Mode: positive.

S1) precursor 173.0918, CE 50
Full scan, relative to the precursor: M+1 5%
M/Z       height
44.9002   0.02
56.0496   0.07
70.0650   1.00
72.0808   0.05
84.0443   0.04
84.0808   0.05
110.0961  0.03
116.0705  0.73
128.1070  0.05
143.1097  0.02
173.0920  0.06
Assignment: Glycyl-L-proline, NCC(=O)N1CCCC1C(=O)O or a close isomer (C7H12N2O3, [M+H]+). Class: Carboxylic acids and derivatives. (p = 0.95). tR 598 s.
Candidates for C7H12N2O3 [M+H]+, with the chance of each: Glycyl-L-proline, NCC(=O)N1CCCC1C(=O)O 0.95; something else 0.05
Assigned peaks: 173.0920 precursor; 116.0705 C5H10NO2+; 84.0808 C5H10N+; 84.0443 C4H6NO+; 72.0808 C4H10N+; 70.0650 C4H8N+; 56.0496 C3H6N+

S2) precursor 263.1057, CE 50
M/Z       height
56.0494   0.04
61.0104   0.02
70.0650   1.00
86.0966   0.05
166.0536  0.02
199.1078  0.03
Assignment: Ion C10H19N2O4S+, likely [M+H]+ of C10H18N2O4S; structure open. Class: Carboxylic acids and derivatives. (p = 0.97). tR 598 s.
Candidates for C10H18N2O4S [M+H]+, with the chance of each: CS(=O)CCC(NC(=O)C1CCCN1)C(=O)O (in silico) 0.21; something else 0.79
Assigned peaks: 86.0966 C5H12N+; 70.0650 C4H8N+; 56.0494 C3H6N+

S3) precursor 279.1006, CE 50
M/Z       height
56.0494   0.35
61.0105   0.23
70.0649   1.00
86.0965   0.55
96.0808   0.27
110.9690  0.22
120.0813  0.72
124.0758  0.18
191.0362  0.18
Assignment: Ion C10H19N2O5S+, likely [M+H]+ of C10H18N2O5S; structure open. Class: Carboxylic acids and derivatives. (p = 0.95). tR 598 s.
Candidates for C10H18N2O5S [M+H]+, with the chance of each: Met-Glu, CSCCC(N)C(=O)NC(CCC(=O)O)C(=O)O 0.51; something else 0.49
Assigned peaks: 191.0362 C7H11O4S+; 124.0758 C7H10NO+; 120.0813 C8H10N+; 96.0808 C6H10N+; 86.0965 C5H12N+; 70.0649 C4H8N+; 61.0105 C2H5S+; 56.0494 C3H6N+

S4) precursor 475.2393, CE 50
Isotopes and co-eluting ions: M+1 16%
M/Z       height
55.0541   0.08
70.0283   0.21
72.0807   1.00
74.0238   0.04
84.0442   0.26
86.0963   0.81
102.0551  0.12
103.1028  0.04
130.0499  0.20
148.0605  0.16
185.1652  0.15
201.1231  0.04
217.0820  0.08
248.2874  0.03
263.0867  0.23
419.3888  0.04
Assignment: Ion C20H35N4O9+, likely [M+H]+ of C20H34N4O9; structure open. Class: Polypeptides. (p = 1.00). tR 599 s.
Assigned peaks: 263.0867 C9H15N2O7+; 217.0820 C8H13N2O5+; 201.1231 C9H17N2O3+; 185.1652 C10H21N2O+; 148.0605 C5H10NO4+; 130.0499 C5H8NO3+; 102.0551 C4H8NO2+; 86.0963 C5H12N+; 84.0442 C4H6NO+; 74.0238 C2H4NO2+; 72.0807 C4H10N+; 70.0283 C3H4NO+; 55.0541 C4H7+

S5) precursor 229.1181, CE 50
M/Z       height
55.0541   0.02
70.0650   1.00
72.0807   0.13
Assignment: Ion C10H17N2O4+, likely [M+H]+ of C10H16N2O4; structure open. (p = 0.94). tR 599 s.
Assigned peaks: 72.0807 C4H10N+; 70.0650 C4H8N+

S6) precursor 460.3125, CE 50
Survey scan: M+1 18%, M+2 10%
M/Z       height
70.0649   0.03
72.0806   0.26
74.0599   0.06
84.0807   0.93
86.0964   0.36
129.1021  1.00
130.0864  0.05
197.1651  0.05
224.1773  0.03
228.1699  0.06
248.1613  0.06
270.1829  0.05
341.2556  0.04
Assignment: Ion C21H42N5O6+, likely [M+H]+ of C21H41N5O6; structure open. Class: Polypeptides. (p = 0.99). tR 599 s.
Assigned peaks: 228.1699 C11H22N3O2+; 197.1651 C11H21N2O+; 130.0864 C6H12NO2+; 129.1021 C6H13N2O+; 86.0964 C5H12N+; 84.0807 C5H10N+; 74.0599 C3H8NO+; 72.0806 C4H10N+

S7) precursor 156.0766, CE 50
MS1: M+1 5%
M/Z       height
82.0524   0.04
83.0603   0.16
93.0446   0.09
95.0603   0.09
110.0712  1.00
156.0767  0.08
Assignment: [M+H]+, C6H9N3O2, NC(Cc1cnc[nH]1)C(=O)O, histidine [level 2]. tR 599 s.
Assigned peaks: 156.0767 precursor; 110.0712 C5H8N3+ histidine immonium; 95.0603 C5H7N2+; 93.0446 C5H5N2+; 83.0603 C4H7N2+ from *Cc1cnc[nH]1

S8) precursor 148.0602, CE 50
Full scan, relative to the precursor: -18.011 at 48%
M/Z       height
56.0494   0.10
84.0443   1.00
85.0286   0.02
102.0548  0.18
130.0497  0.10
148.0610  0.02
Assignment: glutamic acid, C5H9NO4, [M+H]+, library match (level 2). SMILES NC(CCC(=O)O)C(=O)O Possibly an in-source product of S4. tR 599 s.
Assigned peaks: 148.0610 precursor; 130.0497 C5H8NO3+; 102.0548 C4H8NO2+; 85.0286 C4H5O2+; 84.0443 C4H6NO+; 56.0494 C3H6N+

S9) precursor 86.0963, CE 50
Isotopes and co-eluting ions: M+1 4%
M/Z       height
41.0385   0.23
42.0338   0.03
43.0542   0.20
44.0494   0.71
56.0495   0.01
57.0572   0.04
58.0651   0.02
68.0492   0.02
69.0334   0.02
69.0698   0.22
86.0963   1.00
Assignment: Ion formula C5H12N+; adduct and structure open. May be an in-source fragment. (p = 1.00). tR 599 s.
Assigned peaks: 86.0963 precursor; 69.0698 C5H9+; 44.0494 C2H6N+; 43.0542 C3H7+; 42.0338 C2H4N+; 41.0385 C3H5+

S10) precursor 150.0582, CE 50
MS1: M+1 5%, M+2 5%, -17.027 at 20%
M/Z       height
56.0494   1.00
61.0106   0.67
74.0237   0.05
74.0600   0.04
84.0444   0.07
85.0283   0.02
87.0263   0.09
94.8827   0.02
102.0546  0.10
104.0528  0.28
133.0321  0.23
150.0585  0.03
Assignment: Putatively Methionine (C5H11NO2S, [M+H]+): CSCCC(N)C(=O)O. tR 599 s.
Assigned peaks: 150.0585 precursor; 133.0321 C5H9O2S+; 104.0528 C4H10NS+; 102.0546 C4H8NO2+; 87.0263 C4H7S+; 85.0283 C4H5O2+; 84.0444 C4H6NO+; 74.0600 C3H8NO+; 74.0237 C2H4NO2+; 61.0106 C2H5S+; 56.0494 C3H6N+

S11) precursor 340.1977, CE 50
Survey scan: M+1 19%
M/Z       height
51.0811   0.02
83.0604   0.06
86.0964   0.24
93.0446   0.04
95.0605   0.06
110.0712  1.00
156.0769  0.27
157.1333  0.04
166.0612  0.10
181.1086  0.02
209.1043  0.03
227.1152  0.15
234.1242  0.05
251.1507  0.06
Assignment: Ion C15H26N5O4+, likely [M+H]+ of C15H25N5O4; structure open. Class: Polypeptides. (p = 0.99). tR 599 s.
Candidates for C15H25N5O4 [M+H]+, with the chance of each: CCC(C)C(N)C(=O)NC(Cc1cnc[nH]1)C(=O)NC(C)C(=O)O 0.46; CC(C)CC(N)C(=O)NC(Cc1cnc[nH]1)C(=O)NC(C)C(=O)O 0.04; something else 0.50
Assigned peaks: 251.1507 C12H19N4O2+; 234.1242 C12H16N3O2+; 227.1152 C11H17NO4+•; 166.0612 C7H8N3O2+; 157.1333 C8H17N2O+; 156.0769 C6H10N3O2+; 110.0712 C5H8N3+; 95.0605 C5H7N2+; 93.0446 C5H5N2+; 86.0964 C5H12N+; 83.0604 C4H7N2+

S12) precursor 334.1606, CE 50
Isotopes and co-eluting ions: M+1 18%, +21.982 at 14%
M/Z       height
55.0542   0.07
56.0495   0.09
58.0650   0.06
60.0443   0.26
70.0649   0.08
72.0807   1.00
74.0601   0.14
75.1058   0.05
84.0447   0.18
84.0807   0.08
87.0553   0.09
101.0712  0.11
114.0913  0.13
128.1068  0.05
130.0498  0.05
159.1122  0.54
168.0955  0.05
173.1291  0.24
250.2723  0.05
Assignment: Ion C13H24N3O7+, likely [M+H]+ of C13H23N3O7; structure open. (p = 0.97). tR 600 s.
Assigned peaks: 173.1291 C8H17N2O2+; 159.1122 C7H15N2O2+; 130.0498 C5H8NO3+; 128.1068 C7H14NO+; 114.0913 C6H12NO+; 101.0712 C4H9N2O+; 87.0553 C3H7N2O+; 84.0807 C5H10N+; 84.0447 C4H6NO+; 74.0601 C3H8NO+; 72.0807 C4H10N+; 70.0649 C4H8N+; 60.0443 C2H6NO+; 58.0650 C3H8N+; 56.0495 C3H6N+; 55.0542 C4H7+

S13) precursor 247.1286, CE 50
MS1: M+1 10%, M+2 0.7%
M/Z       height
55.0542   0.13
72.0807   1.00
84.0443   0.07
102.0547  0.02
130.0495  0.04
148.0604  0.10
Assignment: Level 2: Val-Glu | C10H18N2O5 | [M+H]+ | CC(C)C(N)C(=O)NC(CCC(=O)O)C(=O)O. tR 600 s.
Assigned peaks: 148.0604 C5H10NO4+ from *NC(CCC(=O)O)C(=O)O; 130.0495 C5H8NO3+; 102.0547 C4H8NO2+; 84.0443 C4H6NO+; 72.0807 C4H10N+ valine immonium; 55.0542 C4H7+

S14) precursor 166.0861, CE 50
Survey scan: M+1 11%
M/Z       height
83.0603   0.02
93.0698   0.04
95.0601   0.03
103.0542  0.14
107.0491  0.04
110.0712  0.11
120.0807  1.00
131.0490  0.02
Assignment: Ion C9H12NO2+, likely [M+H]+ of C9H11NO2; structure open. Class: Carboxylic acids and derivatives. (p = 1.00). tR 600 s.
Candidates for C9H11NO2 [M+H]+, with the chance of each: Phenylalanine, NC(Cc1ccccc1)C(=O)O 0.37; something else 0.63
Assigned peaks: 120.0807 C8H10N+; 103.0542 C8H7+

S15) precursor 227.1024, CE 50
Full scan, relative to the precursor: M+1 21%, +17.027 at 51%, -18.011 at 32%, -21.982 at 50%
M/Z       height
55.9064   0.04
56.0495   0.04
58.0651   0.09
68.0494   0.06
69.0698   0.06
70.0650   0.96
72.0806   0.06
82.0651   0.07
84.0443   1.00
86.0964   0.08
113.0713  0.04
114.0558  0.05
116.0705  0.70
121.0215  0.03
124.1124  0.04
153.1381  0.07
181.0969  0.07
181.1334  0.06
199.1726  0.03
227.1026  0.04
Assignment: Tentative: PyroGlu-Pro (C10H14N2O4, [M+H]+), O=C1CCC(C(=O)N2CCCC2C(=O)O)N1, or a close isomer. tR 600 s.
Assigned peaks: 227.1026 precursor; 181.0969 C9H13N2O2+; 116.0705 C5H10NO2+; 84.0443 C4H6NO+; 70.0650 C4H8N+; 56.0495 C3H6N+

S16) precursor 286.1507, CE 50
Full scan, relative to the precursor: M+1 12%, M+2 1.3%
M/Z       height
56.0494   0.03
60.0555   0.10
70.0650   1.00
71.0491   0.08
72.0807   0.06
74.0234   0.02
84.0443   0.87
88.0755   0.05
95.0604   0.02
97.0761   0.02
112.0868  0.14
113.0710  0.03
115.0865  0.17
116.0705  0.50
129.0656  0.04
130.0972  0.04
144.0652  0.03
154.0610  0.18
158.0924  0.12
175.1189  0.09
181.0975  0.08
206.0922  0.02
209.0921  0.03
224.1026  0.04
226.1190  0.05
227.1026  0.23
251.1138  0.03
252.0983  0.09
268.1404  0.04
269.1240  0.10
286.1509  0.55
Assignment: Ion C11H20N5O4+, likely [M+H]+ of C11H19N5O4; structure open. Class: Carboxylic acids and derivatives. (p = 0.93). tR 601 s.
Candidates for C11H19N5O4 [M+H]+, with the chance of each: NC(N)=NCCCC(NC(=O)C1CCC(=O)N1)C(=O)O 0.17; something else 0.83
Assigned peaks: 286.1509 precursor; 269.1240 C11H17N4O4+; 227.1026 C10H15N2O4+; 226.1190 C10H16N3O3+; 181.0975 C9H13N2O2+; 175.1189 C6H15N4O2+; 158.0924 C6H12N3O2+; 154.0610 C6H8N3O2+; 130.0972 C5H12N3O+; 129.0656 C5H9N2O2+; 116.0705 C5H10NO2+; 115.0865 C5H11N2O+; 112.0868 C5H10N3+; 88.0755 C4H10NO+; 84.0443 C4H6NO+; 72.0807 C4H10N+; 71.0491 C4H7O+; 70.0650 C4H8N+

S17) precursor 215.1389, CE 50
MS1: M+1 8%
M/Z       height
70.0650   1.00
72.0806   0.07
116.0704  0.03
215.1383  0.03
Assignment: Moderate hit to H-Pro-Val-OH, CC(C)C(NC(=O)C1CCCN1)C(=O)O; C10H18N2O3 as [M+H]+. The formula is firmer than the structure. (Organic acids and derivatives / Carboxylic acids and derivatives). tR 601 s.
Assigned peaks: 215.1383 precursor; 116.0704 C5H10NO2+; 72.0806 C4H10N+; 70.0650 C4H8N+

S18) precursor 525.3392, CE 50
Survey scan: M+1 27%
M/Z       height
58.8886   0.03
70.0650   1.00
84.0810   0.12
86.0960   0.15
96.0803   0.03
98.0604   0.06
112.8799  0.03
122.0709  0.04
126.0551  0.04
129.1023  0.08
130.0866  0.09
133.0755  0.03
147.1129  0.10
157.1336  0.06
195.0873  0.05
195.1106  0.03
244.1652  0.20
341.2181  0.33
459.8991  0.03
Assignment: Ion C25H45N6O6+, likely [M+H]+ of C25H44N6O6; structure open. Class: Polypeptides. (p = 0.99). tR 601 s.
Candidates for C25H44N6O6 [M+H]+, with the chance of each: CCC(C)C(NC(=O)C(C)N)C(=O)N1CCCC1C(=O)N1CCCC1C(=O)NC(CCCCN)C(=O)O (in silico) 0.15; CC(C)CC(NC(=O)C(C)N)C(=O)N1CCCC1C(=O)N1CCCC1C(=O)NC(CCCCN)C(=O)O (in silico) 0.09; something else 0.76
Assigned peaks: 341.2181 C16H29N4O4+; 244.1652 C11H22N3O3+; 195.0873 C8H11N4O2+; 157.1336 C8H17N2O+; 147.1129 C6H15N2O2+; 130.0866 C6H12NO2+; 129.1023 C6H13N2O+; 98.0604 C5H8NO+; 86.0960 C5H12N+; 84.0810 C5H10N+; 70.0650 C4H8N+

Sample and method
Species: Escherichia coli
Mass spectrometer: Thermo Orbitrap Exploris 240
Treatment: untreated growth control
Time: 0 h
Strain: clinical isolate
Material: culture supernatant
Data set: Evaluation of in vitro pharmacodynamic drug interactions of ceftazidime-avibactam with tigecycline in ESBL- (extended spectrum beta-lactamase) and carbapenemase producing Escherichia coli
